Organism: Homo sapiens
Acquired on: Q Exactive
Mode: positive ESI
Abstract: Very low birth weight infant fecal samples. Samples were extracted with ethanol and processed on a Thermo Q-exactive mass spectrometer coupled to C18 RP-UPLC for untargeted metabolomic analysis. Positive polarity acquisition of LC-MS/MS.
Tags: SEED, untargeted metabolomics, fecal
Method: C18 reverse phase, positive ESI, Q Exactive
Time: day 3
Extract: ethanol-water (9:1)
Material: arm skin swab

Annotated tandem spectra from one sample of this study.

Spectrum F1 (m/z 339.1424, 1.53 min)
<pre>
picco 339.142: 100 = C15H24NaO7+ precursor
picco 239.089: 12 = C10H16NaO5+
picco 321.130: 7 = C15H22NaO6+
picco 140.068: 4
picco 185.081: 3 = C9H13O4+
picco 87.044: 2 = C4H7O2+
picco 83.049: 2 = C5H7O+
picco 123.042: 1 = C5H8NaO2+
picco 217.040: 1
picco 322.131: 1
picco 153.055: 1 = C8H9O3+
picco 239.066: 1
picco 101.059: 1 = C5H9O2+
picco 239.151: 1
picco 287.043: 1
picco 99.044: 1 = C5H7O2+
picco 59.049: 1 = C3H7O+
picco 303.121: 1
picco 151.076: 1 = C9H11O2+
picco 137.059: 1 = C8H9O2+
picco 320.228: 1
picco 57.034: 1 = C3H5O+
</pre>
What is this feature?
Likely formula C15H24O7 ([M+Na]+, ion C15H24NaO7+). (p = 0.94)

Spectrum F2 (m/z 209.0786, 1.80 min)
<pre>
picco 209.079: 100 = C9H14NaO4+ precursor
picco 71.049: 20 = C4H7O+
picco 150.100: 16
picco 119.086: 16
picco 151.112: 15
picco 149.096: 14
picco 133.101: 13
picco 105.070: 12 = C8H9+
picco 123.080: 10
picco 107.086: 9 = C8H11+
picco 121.101: 9
picco 131.086: 8
picco 93.070: 7 = C7H9+
picco 173.133: 7
picco 149.060: 6 = C9H9O2+
picco 109.065: 6 = C7H9O+
picco 99.044: 6 = C5H7O2+
picco 121.065: 6 = C8H9O+
picco 149.133: 5
picco 95.086: 5 = C7H11+
picco 85.065: 5 = C5H9O+
picco 95.049: 4 = C6H7O+
</pre>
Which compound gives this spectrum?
Ion formula C9H14NaO4+; adduct and structure open. This ion alone may not settle the call. (p = 0.93)

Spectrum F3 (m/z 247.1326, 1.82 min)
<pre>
picco 123.081: 100
picco 247.133: 95 = C15H19O3+ precursor
picco 213.112: 88
picco 199.112: 85 = C14H15O+
picco 99.044: 84 = C5H7O2+
picco 95.049: 74 = C6H7O+
picco 149.096: 67 = C10H13O+
picco 119.086: 61 = C9H11+
picco 177.091: 60 = C11H13O2+
picco 165.091: 60 = C10H13O2+
picco 183.102: 60 = C10H15O3+
picco 159.081: 60 = C11H11O+
picco 124.087: 58
picco 155.107: 58 = C9H15O2+
picco 193.123: 57 = C12H17O2+
picco 95.086: 53 = C7H11+
picco 187.112: 53 = C13H15O+
picco 107.086: 50 = C8H11+
picco 109.065: 48 = C7H9O+
picco 167.107: 47 = C10H15O2+
picco 131.085: 47 = C10H11+
picco 153.091: 46 = C9H13O2+
</pre>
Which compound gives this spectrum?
Ion formula C15H19O3+; adduct and structure open. (p = 1.00)

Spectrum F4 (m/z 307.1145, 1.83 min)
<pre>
picco 207.138: 100
picco 307.115: 75 = C14H20NaO6+ precursor
picco 225.149: 50
picco 149.096: 40 = C10H13O+
picco 101.060: 35 = C5H9O2+
picco 243.159: 27
picco 208.141: 21
picco 153.091: 20 = C9H13O2+
picco 99.044: 19 = C5H7O2+
picco 125.096: 18
picco 143.107: 17 = C8H15O2+
picco 137.060: 15 = C8H9O2+
picco 123.080: 11
picco 275.089: 11 = C13H16NaO5+
picco 226.152: 11
picco 189.127: 9 = C13H17O+
picco 83.049: 9 = C5H7O+
picco 95.049: 9 = C6H7O+
picco 109.065: 9 = C7H9O+
picco 167.107: 9 = C10H15O2+
picco 107.086: 9 = C8H11+
picco 161.133: 9 = C12H17+
</pre>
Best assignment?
Likely formula C14H20O6 ([M+Na]+, ion C14H20NaO6+). This ion alone may not settle the call. (p = 0.92)

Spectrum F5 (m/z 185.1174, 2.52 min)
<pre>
picco 69.070: 100 = C5H9+
picco 121.101: 83
picco 93.070: 70 = C7H9+
picco 81.070: 64 = C6H9+
picco 97.101: 51 = C7H13+
picco 139.112: 39 = C9H15O+
picco 95.086: 36 = C7H11+
picco 55.055: 32 = C4H7+
picco 97.065: 32 = C6H9O+
picco 79.054: 26 = C6H7+
picco 67.055: 22 = C5H7+
picco 83.049: 21 = C5H7O+
picco 107.086: 16 = C8H11+
picco 111.117: 11 = C8H15+
picco 84.960: 10
picco 122.105: 9
picco 101.060: 9
picco 71.049: 8 = C4H7O+
picco 57.070: 8 = C4H9+
picco 153.055: 7
picco 131.086: 7 = C10H11+
picco 57.034: 6 = C3H5O+
</pre>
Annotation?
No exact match. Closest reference: 10-Methoxy-10-oxodecanoic acid, COC(=O)CCCCCCCCC(=O)O ([M+H-H2O]+ 199.1329), shifted by -14.0157 (-CH2). Ion formula C10H17O3+. The scaffold is a hypothesis.

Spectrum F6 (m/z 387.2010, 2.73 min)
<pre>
picco 143.070: 100 = C7H11O3+
picco 125.096: 76
picco 97.101: 63 = C7H13+
picco 83.086: 53 = C6H11+
picco 69.070: 51 = C5H9+
picco 189.112: 43 = C9H17O4+
picco 387.202: 40 = C19H31O8+ precursor
picco 227.128: 31 = C12H19O4+
picco 97.065: 26 = C6H9O+
picco 111.081: 22 = C7H11O+
picco 107.086: 22 = C8H11+
picco 125.060: 22 = C7H9O2+
picco 175.097: 21 = C8H15O4+
picco 79.054: 20 = C6H7+
picco 55.055: 19 = C4H7+
picco 161.081: 18 = C7H13O4+
picco 199.097: 12 = C10H15O4+
picco 81.070: 12 = C6H9+
picco 213.112: 12 = C11H17O4+
picco 93.070: 10 = C7H9+
picco 115.075: 10 = C6H11O2+
picco 135.081: 10 = C9H11O+
</pre>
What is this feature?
Ion formula C19H31O8+; adduct and structure open. (p = 0.96)

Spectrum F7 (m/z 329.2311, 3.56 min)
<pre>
picco 109.101: 100 = C8H13+
picco 95.086: 78 = C7H11+
picco 81.070: 69 = C6H9+
picco 277.216: 64
picco 67.055: 63 = C5H7+
picco 155.107: 59 = C9H15O2+
picco 93.070: 53 = C7H9+
picco 83.086: 44 = C6H11+
picco 107.086: 37 = C8H11+
picco 125.096: 36
picco 173.118: 36
picco 121.101: 33
picco 69.070: 32 = C5H9+
picco 119.086: 30 = C9H11+
picco 97.101: 29 = C7H13+
picco 137.096: 29 = C9H13O+
picco 295.226: 26
picco 135.117: 25 = C10H15+
picco 79.054: 24 = C6H7+
picco 123.117: 24 = C9H15+
picco 293.211: 24
picco 111.081: 23
</pre>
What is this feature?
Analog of FA 18:3;O; mass difference +34.0055, +H2O2. Likely C18H32O5, observed as [M+H]+. The scaffold is a hypothesis.

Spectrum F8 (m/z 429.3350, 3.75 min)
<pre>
picco 130.050: 100 = C5H8NO3+
picco 129.066: 47 = C5H9N2O2+
picco 147.076: 36 = C5H11N2O3+
picco 84.045: 23 = C4H6NO+
picco 99.044: 19 = C5H7O2+
picco 93.070: 15 = C7H9+
picco 83.060: 13 = C4H7N2+
picco 125.096: 13
picco 95.086: 13 = C7H11+
picco 341.131: 12
picco 193.123: 12 = C12H17O2+
picco 107.086: 10 = C8H11+
picco 109.101: 10 = C8H13+
picco 81.070: 10 = C6H9+
picco 101.071: 9 = C4H9N2O+
picco 121.101: 9
picco 71.049: 9 = C4H7O+
picco 172.943: 9
picco 59.050: 9 = C3H7O+
picco 411.322: 8 = C23H43N2O4+
picco 111.080: 8 = C7H11O+
picco 123.080: 8
</pre>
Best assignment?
Likely formula C23H44N2O5 ([M+H]+, ion C23H45N2O5+). Class: Carboxylic acids and derivatives. (p = 0.93)

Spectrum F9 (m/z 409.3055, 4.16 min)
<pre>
picco 130.050: 100 = C5H8NO3+
picco 129.066: 48 = C5H9N2O2+
picco 147.077: 39 = C5H11N2O3+
picco 84.045: 30 = C4H6NO+
picco 83.061: 15 = C4H7N2+
picco 81.070: 11 = C6H9+
picco 95.086: 10 = C7H11+
picco 101.071: 10 = C4H9N2O+
picco 209.115: 9
picco 125.096: 8
picco 67.055: 7 = C5H7+
picco 89.060: 7
picco 107.086: 7 = C8H11+
picco 109.101: 6 = C8H13+
picco 57.070: 6 = C4H9+
picco 71.086: 6 = C5H11+
picco 263.237: 6 = C18H31O+
picco 131.054: 5
picco 102.055: 5 = C4H8NO2+
picco 133.086: 4
picco 93.070: 4
picco 69.070: 4
</pre>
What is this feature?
Likely formula C23H40N2O4 ([M+H]+, ion C23H41N2O4+). Class: Carboxylic acids and derivatives. (p = 0.91)

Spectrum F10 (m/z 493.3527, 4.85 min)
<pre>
picco 493.351: 100 = C29H49O6+ precursor
picco 89.060: 12
picco 71.086: 9 = C5H11+
picco 57.070: 8 = C4H9+
picco 133.086: 7
picco 87.044: 7 = C4H7O2+
picco 95.086: 5 = C7H11+
picco 81.070: 4 = C6H9+
picco 85.101: 4 = C6H13+
picco 107.086: 4 = C8H11+
picco 109.101: 4 = C8H13+
picco 283.176: 3
picco 149.133: 3 = C11H17+
picco 135.117: 3 = C10H15+
picco 69.070: 3 = C5H9+
picco 101.060: 3 = C5H9O2+
picco 127.112: 3 = C8H15O+
picco 211.095: 3
picco 177.112: 3
picco 125.097: 2
picco 67.055: 2 = C5H7+
picco 133.102: 2 = C10H13+
</pre>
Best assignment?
The ion is best explained as C29H49O6+.

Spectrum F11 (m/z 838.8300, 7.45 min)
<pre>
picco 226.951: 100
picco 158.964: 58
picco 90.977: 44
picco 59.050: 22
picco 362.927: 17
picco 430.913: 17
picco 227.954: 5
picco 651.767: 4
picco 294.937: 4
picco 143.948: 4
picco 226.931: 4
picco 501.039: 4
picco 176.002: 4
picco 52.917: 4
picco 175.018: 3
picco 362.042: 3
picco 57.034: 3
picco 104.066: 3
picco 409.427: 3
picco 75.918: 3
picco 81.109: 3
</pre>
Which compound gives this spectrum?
Unassigned.

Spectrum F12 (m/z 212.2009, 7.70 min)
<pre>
picco 212.201: 100 = C13H26NO+ precursor
picco 170.191: 67 = C11H24N+
picco 97.101: 59 = C7H13+
picco 83.086: 58 = C6H11+
picco 87.044: 36
picco 60.045: 33 = C2H6NO+
picco 86.060: 30 = C4H8NO+
picco 119.061: 24
picco 69.070: 24 = C5H9+
picco 94.065: 22 = C6H8N+
picco 153.164: 22 = C11H21+
picco 149.060: 22
picco 73.029: 20
picco 141.066: 19
picco 55.055: 16 = C4H7+
picco 145.043: 15
picco 130.086: 14
picco 105.034: 12
picco 111.117: 12 = C8H15+
picco 91.054: 12 = C7H7+
picco 57.070: 11 = C4H9+
picco 59.061: 11
</pre>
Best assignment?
Ion formula C13H26NO+; adduct and structure open. (p = 1.00)
